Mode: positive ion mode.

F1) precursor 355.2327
strong (>30%): 81.070 [C6H9+] 89.060 [C4H9O2+] 99.081 [C6H11O+] 133.086 [C6H13O3+] 143.107 [C8H15O2+]
medium (5-30%): 87.044 [C4H7O2+] 161.117 [C8H17O3+] 177.112 [C8H17O4+] 195.123 [C8H19O5+] 355.233 [precursor]
Identity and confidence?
C16H35O8+; most likely C16H34O8 as [M+H]+. No structure assigned. Class: Organooxygen compounds. Observed at 269 s.
Ranked candidates for C16H34O8 [M+H]+: 15% CCC(CO)(COCCOCCO)COCCOCCOCCO (in silico); 85% other

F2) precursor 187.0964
strong (>30%): 155.070 [C8H11O3+ (loss of CH4O)] 187.097 [precursor]
medium (5-30%): 83.049 [C5H7O+] 99.081 [C6H11O+ (loss of C3H4O3)] 109.065 [C7H9O+ (loss of C2H6O3)] 111.044 [C6H7O2+ (loss of C3H8O2)] 127.075 [C7H11O2+ (loss of C2H4O2)] 129.055 [C6H9O3+ (loss of C3H6O)] 137.060 [C8H9O2+ (loss of CH6O2)] 141.091 [C8H13O2+ (loss of CH2O2)]
What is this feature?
Composition C9H15O4+; not identified further. Observed at 270 s.

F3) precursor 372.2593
strong (>30%): 89.060 [C4H9O2+] 99.044 [C5H7O2+] 99.080 [C6H11O+] 133.086 [C6H13O3+] 143.107 [C8H15O2+] 195.123 [C8H19O5+] 319.118 337.128 355.233 [C16H35O8+ (loss of NH3)]
medium (5-30%): 177.112 [C8H17O4+]
Best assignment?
C16H38NO8+; most likely C16H34O8 as [M+NH4]+. No structure assigned. Observed at 270 s.

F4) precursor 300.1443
strong (>30%): 89.060 [C4H9O2+] 107.070 [C4H11O3+] 149.024 [C8H5O3+]
medium (5-30%): 193.050 205.166 219.164 237.076 [C12H13O5+ (loss of C2H9NO)] 237.112 [C13H17O4+ (loss of CH5NO2)] 265.106 283.117 [C14H19O6+ (loss of NH3)]
Annotation?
Composition C14H22NO6+; not identified further. Observed at 270 s.

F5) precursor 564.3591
strong (>30%): 89.060 [C4H9O2+ (*CCOCCO)] 133.086 [C6H13O3+ (*CCOCCOCCO)]
medium (5-30%): 87.044 [C4H7O2+] 177.112 [C8H17O4+ (*CCOCCOCCOCCO)] 547.333 [C24H51O13+ (loss of NH3)]
weak (<5%): 131.070 [C6H11O3+] 175.097 [C8H15O4+] 221.138 [C10H21O5+ (*CCOCCOCCOCCOCCO)]
Best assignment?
C24H50O13, seen as [M+NH4]+. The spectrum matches dodecaethylene glycol, OCCOCCOCCOCCOCCOCCOCCOCCOCCOCCOCCOCCO (MSI level 2). Observed at 270 s.

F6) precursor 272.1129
strong (>30%): 89.060 [C4H9O2+] 107.070 [C4H11O3+] 149.023 [C8H5O3+]
medium (5-30%): 193.050 [C10H9O4+ (loss of C2H9NO2)] 237.076 [C12H13O5+ (loss of H2O + NH3)]
weak (<5%): 237.112 255.123
Annotation?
Composition C12H18NO6+; not identified further. Observed at 271 s.

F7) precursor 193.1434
strong (>30%): 83.086 [C6H11+] 89.060 [C4H9O2+] 101.060 [C5H9O2+ (loss of C4H12O2)] 101.096 [C6H13O+ (loss of C3H8O3)] 119.049 119.070 [C5H11O3+ (loss of C4H10O)] 120.053 193.142 [precursor]
medium (5-30%): 75.044 [C3H7O2+] 147.081
Which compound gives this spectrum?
C9H21O4+; most likely C9H20O4 as [M+H]+. No structure assigned. Observed at 272 s.

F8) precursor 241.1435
strong (>30%): 101.023 [C4H5O3+] 123.117 [C9H15+] 223.133 [C13H19O3+ (loss of H2O)] 241.143 [precursor]
medium (5-30%): 85.029 [C4H5O2+] 107.086 [C8H11+] 109.065 [C7H9O+] 121.065 [C8H9O+] 121.101 [C9H13+] 165.091 [C10H13O2+ (loss of C3H8O2)]
What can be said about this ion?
C13H21O4+; most likely C13H20O4 as [M+H]+. No structure assigned. Observed at 272 s.

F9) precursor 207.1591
strong (>30%): 117.091 [C6H13O2+ (loss of C4H10O2)] 131.107 [C7H15O2+ (loss of C3H8O2)]
medium (5-30%): 91.075 [C4H11O2+] 99.080 [C6H11O+] 115.075 149.096 175.133 [C9H19O3+ (loss of CH4O)] 189.055
weak (<5%): 97.065 119.086
What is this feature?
C10H23O4+; most likely C10H22O4 as [M+H]+. No structure assigned. Class: Organooxygen compounds. Observed at 273 s.
Ranked candidates for C10H22O4 [M+H]+: 6% COCC(C)OCC(C)OCC(C)O; 5% 3-[3-(3-methoxypropoxy)propoxy]propan-1-ol, COCCCOCCCOCCCO; 89% other

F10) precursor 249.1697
strong (>30%): 115.075 [C6H11O2+]
medium (5-30%): 75.044 [C3H7O2+] 97.065 [C6H9O+] 111.044 [C6H7O2+] 117.091 [C6H13O2+]
weak (<5%): 133.086 [C6H13O3+] 143.070 155.070 161.081 [C7H13O4+ (loss of C5H12O)] 187.097
What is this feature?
C12H25O5+; most likely C12H24O5 as [M+H]+. No structure assigned. Observed at 274 s.

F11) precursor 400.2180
strong (>30%): 99.044 [C5H7O2+] 117.055 [C5H9O3+]
medium (5-30%): 87.044 [C4H7O2+] 89.060 [C4H9O2+] 103.039 [C4H7O3+] 115.076 [C6H11O2+] 127.076 [C7H11O2+] 133.086 [C6H13O3+] 157.086 [C8H13O3+] 365.124
Which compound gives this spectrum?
C16H34NO10+; most likely C16H30O10 as [M+NH4]+. No structure assigned. Observed at 275 s.
Ranked candidates for C16H30O10 [M+NH4]+: 10% O=C(O)CCOCCOCCOCCOCCOCCOCCC(=O)O; 90% other

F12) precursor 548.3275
strong (>30%): 99.044 [C5H7O2+]
medium (5-30%): 89.060 [C4H9O2+] 117.055 [C5H9O3+] 133.086 [C6H13O3+]
weak (<5%): 103.039 161.081 [C7H13O4+] 177.112 239.149 283.176 327.201
Which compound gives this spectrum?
C23H50NO13+; most likely C23H46O13 as [M+NH4]+. No structure assigned. Observed at 276 s.
Ranked candidates for C23H46O13 [M+NH4]+: 13% O=C(O)CCOCCOCCOCCOCCOCCOCCOCCOCCOCCOCCO; 8% O=C(CCOCCOCCOCCOCCOCCOCCOCCOCCOCCO)OCCO (in silico); 79% other

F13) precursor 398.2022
strong (>30%): 111.044 [C6H7O2+] 143.070 [C7H11O3+] 161.081 [C7H13O4+] 187.096 [C9H15O4+] 217.107 [C10H17O5+] 249.134 [C11H21O6+] 317.139 345.134 363.145 381.157
What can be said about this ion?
C16H32NO10+; most likely C16H28O10 as [M+NH4]+. No structure assigned. Observed at 276 s.

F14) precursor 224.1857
strong (>30%): 131.107 [C7H15O2+ (loss of C3H11NO2)] 207.159 [C10H23O4+ (loss of NH3)]
medium (5-30%): 117.091 [C6H13O2+] 189.149 [C10H21O3+ (loss of H2O + NH3)]
weak (<5%): 99.080 115.075 175.133 [C9H19O3+ (loss of CH7NO)]
Best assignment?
C10H26NO4+; most likely C10H22O4 as [M+NH4]+. No structure assigned. Class: Organooxygen compounds. Observed at 277 s.
Ranked candidates for C10H22O4 [M+NH4]+: 8% COCC(C)OCC(C)OCC(C)O; 7% 3-[3-(3-methoxypropoxy)propoxy]propan-1-ol, COCCCOCCCOCCCO; 7% 1-[1-(2-methoxypropoxy)propan-2-yloxy]propan-2-ol, COC(C)COCC(C)OCC(C)O; 3% 1-[2-(2-methoxypropoxy)propoxy]propan-2-ol, COC(C)COC(C)COCC(C)O; 75% other

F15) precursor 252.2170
strong (>30%): 117.091 [C6H13O2+] 118.094 131.107 [C7H15O2+] 207.159 [C10H23O4+ (loss of C2H7N)]
medium (5-30%): 99.081 [C6H11O+] 100.084 144.110 173.081 217.107 252.218 [precursor]
Identity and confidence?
C12H30NO4+; most likely C12H26O4 as [M+NH4]+. No structure assigned. Class: Organooxygen compounds. Observed at 277 s.

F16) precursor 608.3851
strong (>30%): 89.060 [C4H9O2+] 133.086 [C6H13O3+]
medium (5-30%): 87.044 [C4H7O2+] 177.112 [C8H17O4+] 230.175
weak (<5%): 131.070 174.113 175.097 221.139 [C10H21O5+] 591.360
What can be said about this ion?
Tentative: HO-PEG13-OH (C26H54O14, [M+NH4]+), OCCOCCOCCOCCOCCOCCOCCOCCOCCOCCOCCOCCOCCO, or a close isomer. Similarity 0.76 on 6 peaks. Observed at 280 s.

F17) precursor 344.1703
strong (>30%): 149.024 [C8H5O3+] 193.049 245.118 [C15H17O3+ (loss of CH9NO4)] 263.094 263.127 [C15H19O4+ (loss of CH7NO3)] 281.102 [C14H17O6+ (loss of C2H9NO)] 291.123 [C16H19O5+ (loss of 2 H2O + NH3)] 309.096 309.133 [C16H21O6+ (loss of H2O + NH3)] 327.144 [C16H23O7+ (loss of NH3)]
What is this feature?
C16H26NO7+; most likely C16H22O7 as [M+NH4]+. No structure assigned. Observed at 280 s.

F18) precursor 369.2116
strong (>30%): 89.060 [C4H9O2+] 99.081 [C6H11O+] 103.039 [C4H7O3+] 133.086 [C6H13O3+]
medium (5-30%): 81.070 [C6H9+] 87.044 [C4H7O2+] 177.112 [C8H17O4+] 195.123 [C8H19O5+] 305.139 352.142
Best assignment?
C16H33O9+; most likely C16H32O9 as [M+H]+. No structure assigned. Observed at 280 s.

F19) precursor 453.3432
strong (>30%): 100.112 [C6H14N+] 209.165 [C12H21N2O+] 210.149 [C12H20NO2+] 435.333 [C24H43N4O3+ (loss of H2O)] 453.343 [precursor]
medium (5-30%): 182.154 [C11H20NO+] 226.191 [C12H24N3O+] 326.280 [C18H36N3O2+] 336.228 [C18H30N3O3+]
weak (<5%): 139.086 [C7H11N2O+]
Which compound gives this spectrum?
Composition C24H45N4O4+; not identified further. Observed at 281 s.

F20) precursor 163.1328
strong (>30%): 89.060 [C4H9O2+ (loss of C4H10O)] 105.034 117.091 [C6H13O2+ (loss of C2H6O)]
medium (5-30%): 107.086 135.044 135.080 140.030 145.065 145.101
weak (<5%): 121.101
What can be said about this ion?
C8H19O3+; most likely C8H18O3 as [M+H]+. No structure assigned. Observed at 282 s.
Ranked candidates for C8H18O3 [M+H]+: 31% Diethylene glycol diethyl ether, CCOCCOCCOCC; 12% 2,2-diethoxy-1-methoxypropane, CCOC(C)(COC)OCC; 5% 1,1,2-triethoxyethane, CCOCC(OCC)OCC; 3% 1,1-diethoxy-3-methoxypropane, CCOC(CCOC)OCC; 3% 1,1-diethoxy-2-methoxypropane, CCOC(OCC)C(C)OC; 46% other

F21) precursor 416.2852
strong (>30%): 89.060 [C4H9O2+] 99.080 [C6H11O+] 133.086 [C6H13O3+] 143.107 [C8H15O2+] 239.149 [C10H23O6+] 399.259 [C18H39O9+ (loss of NH3)]
medium (5-30%): 81.070 [C6H9+] 87.044 [C4H7O2+] 177.112 [C8H17O4+] 381.248 [C18H37O8+ (loss of H2O + NH3)]
Annotation?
C18H42NO9+; most likely C18H38O9 as [M+NH4]+. No structure assigned. Observed at 282 s.

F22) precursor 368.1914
strong (>30%): 111.044 [C6H7O2+] 117.055 [C5H9O3+] 155.070 [C8H11O3+] 173.081 [C8H13O4+] 217.107 [C10H17O5+] 333.155 [C15H25O8+ (loss of H2O + NH3)]
medium (5-30%): 129.055 [C6H9O3+] 185.081 [C9H13O4+] 245.102 273.133 [C13H21O6+ (loss of C2H9NO3)]
Best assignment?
C15H30NO9+; most likely C15H26O9 as [M+NH4]+. No structure assigned. Observed at 282 s.

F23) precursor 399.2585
strong (>30%): 89.060 [C4H9O2+] 99.081 [C6H11O+] 133.086 [C6H13O3+]
medium (5-30%): 81.070 [C6H9+] 87.044 [C4H7O2+] 143.107 [C8H15O2+] 177.112 [C8H17O4+] 187.133 [C10H19O3+] 195.123 [C8H19O5+] 399.260 [precursor]
Which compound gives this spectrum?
C18H39O9+; most likely C18H38O9 as [M+H]+. No structure assigned. Observed at 285 s.

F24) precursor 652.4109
strong (>30%): 89.060 [C4H9O2+] 133.086 [C6H13O3+]
medium (5-30%): 87.044 [C4H7O2+] 131.070 [C6H11O3+] 177.112 [C8H17O4+]
weak (<5%): 99.044 117.091 [C6H13O2+] 175.097 [C8H15O4+] 221.138 [C10H21O5+] 635.388
Best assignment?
Tentative: HO-PEG14-OH (C28H58O15, [M+NH4]+), OCCOCCOCCOCCOCCOCCOCCOCCOCCOCCOCCOCCOCCOCCO, or a close isomer. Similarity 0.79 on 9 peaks. Observed at 288 s.

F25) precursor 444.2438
strong (>30%): 99.044 [C5H7O2+] 117.055 [C5H9O3+]
medium (5-30%): 87.044 [C4H7O2+] 89.060 [C4H9O2+] 99.081 [C6H11O+] 103.039 [C4H7O3+] 127.075 [C7H11O2+] 133.086 [C6H13O3+] 145.050 [C6H9O4+] 409.153
What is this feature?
C18H38NO11+; most likely C18H34O11 as [M+NH4]+. No structure assigned. Observed at 289 s.
Ranked candidates for C18H34O11 [M+NH4]+: 12% O=C(O)CCOCCOCCOCCOCCOCCOCCOCCC(=O)O; 88% other

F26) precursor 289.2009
strong (>30%): 107.086 [C8H11+] 123.117 [C9H15+] 153.091 [C9H13O2+] 169.122 [C10H17O2+]
medium (5-30%): 125.096 [C8H13O+] 151.112 [C10H15O+] 179.107 195.138 [C12H19O2+ (loss of C3H10O3)] 209.154 [C13H21O2+ (loss of C2H8O3)] 215.128 [C11H19O4+ (loss of C4H10O)]
What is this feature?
C15H29O5+; most likely C15H28O5 as [M+H]+. No structure assigned. Observed at 291 s.

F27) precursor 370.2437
strong (>30%): 87.044 [C4H7O2+] 89.060 [C4H9O2+] 121.086 [C5H13O3+] 131.070 [C6H11O3+] 133.086 [C6H13O3+] 207.123 [C9H19O5+]
medium (5-30%): 85.065 [C5H9O+] 103.075 [C5H11O2+] 163.097 [C7H15O4+] 335.150
Annotation?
C16H36NO8+; most likely C16H32O8 as [M+NH4]+. No structure assigned. Observed at 291 s.

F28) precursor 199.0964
strong (>30%): 111.044 [C6H7O2+ (loss of C4H8O2)] 172.076
medium (5-30%): 89.060 [C4H9O2+] 97.065 [C6H9O+] 107.086 [C8H11+ (loss of C2H4O4)] 121.101 [C9H13+ (loss of CH2O4)] 125.060 [C7H9O2+ (loss of C3H6O2)] 139.076 [C8H11O2+ (loss of C2H4O2)] 149.096 155.070 [C8H11O3+ (loss of C2H4O)]
What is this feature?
Composition C10H15O4+; not identified further. Observed at 292 s.

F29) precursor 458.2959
strong (>30%): 87.044 [C4H7O2+] 89.060 [C4H9O2+] 115.075 [C6H11O2+] 133.086 [C6H13O3+]
medium (5-30%): 99.044 [C5H7O2+] 117.055 [C5H9O3+] 131.070 [C6H11O3+] 159.102 [C8H15O3+] 177.112 [C8H17O4+]
weak (<5%): 127.076 [C7H11O2+]
What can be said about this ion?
C20H44NO10+; most likely C20H40O10 as [M+NH4]+. No structure assigned. Observed at 292 s.
Ranked candidates for C20H40O10 [M+NH4]+: 8% C=COCCOCCOCCOCCOCCOCCOCCOCCOCCO (in silico); 5% CCCOC(=O)CCOCCOCCOCCOCCOCCOCCOCCO (in silico); 87% other

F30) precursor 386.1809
strong (>30%): 89.060 [C4H9O2+] 133.086 [C6H13O3+] 287.128 [C17H19O4+ (loss of CH9NO4)] 305.139 [C17H21O5+ (loss of CH7NO3)] 333.133 [C18H21O6+ (loss of 2 H2O + NH3)] 351.145 [C18H23O7+ (loss of H2O + NH3)] 369.158
medium (5-30%): 177.112 [C8H17O4+] 323.150 [C17H23O6+ (loss of CH5NO2)] 351.107
What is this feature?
C18H28NO8+; most likely C18H24O8 as [M+NH4]+. No structure assigned. Observed at 293 s.

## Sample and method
Source given for the study: environmental samples
Instrument: Q Exactive
Setting: coral reef
Material: reef water dissolved organic matter
Project: Moorea2021 Diel PearlJam Recharge
Repository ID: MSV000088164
